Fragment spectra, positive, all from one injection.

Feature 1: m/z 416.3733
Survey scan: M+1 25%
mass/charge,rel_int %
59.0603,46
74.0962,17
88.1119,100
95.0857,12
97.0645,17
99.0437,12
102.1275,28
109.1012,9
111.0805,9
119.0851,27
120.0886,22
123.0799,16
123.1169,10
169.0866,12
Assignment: Composition C24H50NO4+; not identified further. Retention time: 340 s. CE 30.
Peaks:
- 95.0857: C7H11+
- 97.0645: C6H9O+
- 99.0437: C5H7O2+
- 109.1012: C8H13+
- 111.0805: C7H11O+
- 119.0851: C9H11+
- 123.0799: C8H11O+
- 123.1169: C9H15+
- 169.0866: C9H13O3+

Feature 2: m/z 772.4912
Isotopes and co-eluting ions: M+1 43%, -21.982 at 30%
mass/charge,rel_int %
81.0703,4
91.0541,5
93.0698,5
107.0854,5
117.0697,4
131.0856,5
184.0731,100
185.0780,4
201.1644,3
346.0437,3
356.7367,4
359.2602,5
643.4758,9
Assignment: Level 3: PC 36:9 | C44H70NO8P | [M+H]+. Retention time: 360 s. CE 30.
Peaks:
- 91.0541: C7H7+
- 93.0698: C7H9+
- 107.0854: C8H11+
- 117.0697: C9H9+
- 131.0856: C10H11+
- 184.0731: C5H15NO4P+

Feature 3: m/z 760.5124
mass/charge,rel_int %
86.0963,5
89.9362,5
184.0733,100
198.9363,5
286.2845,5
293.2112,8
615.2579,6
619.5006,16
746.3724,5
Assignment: Composition C40H75NO10P+; not identified further. Class: Glycerophospholipids. Retention time: 366 s. CE 30.
Peaks:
- 86.0963: C5H12N+
- 184.0733: C5H15NO4P+
- 293.2112: C18H29O3+

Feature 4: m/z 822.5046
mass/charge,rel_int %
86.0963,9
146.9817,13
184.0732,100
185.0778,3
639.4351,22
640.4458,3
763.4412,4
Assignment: Composition C46H74NNaO8P+; not identified further. Class: Glycerophospholipids. Retention time: 369 s. CE 30.
Peaks:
- 86.0963: C5H12N+
- 146.9817: C2H5NaO4P+
- 639.4351: C34H65NaO7P+

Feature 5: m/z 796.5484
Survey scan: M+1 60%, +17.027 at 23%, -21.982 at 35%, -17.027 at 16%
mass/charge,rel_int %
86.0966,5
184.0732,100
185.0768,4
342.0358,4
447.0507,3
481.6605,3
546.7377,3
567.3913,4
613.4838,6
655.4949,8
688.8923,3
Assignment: Ion C44H79NO9P+, likely [M+H]+ of C44H78NO9P; structure open. Class: Glycerophospholipids. Retention time: 373 s. CE 30.
Peaks:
- 86.0966: C5H12N+
- 184.0732: C5H15NO4P+

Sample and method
Species: Caenorhabditis elegans
Mass spectrometer: Thermo Orbitrap ID-X Tribrid
Study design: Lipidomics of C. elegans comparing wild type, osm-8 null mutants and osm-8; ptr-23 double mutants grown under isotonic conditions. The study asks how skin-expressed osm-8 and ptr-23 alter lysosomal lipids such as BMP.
This injection: material: whole worms (day 1 adults); time: day 1 adult; medium: NGM plates with OP50, 51 mM NaCl; genotype: osm-8(dr170) mutant; method: positive mode lipidomics, C18
Dataset: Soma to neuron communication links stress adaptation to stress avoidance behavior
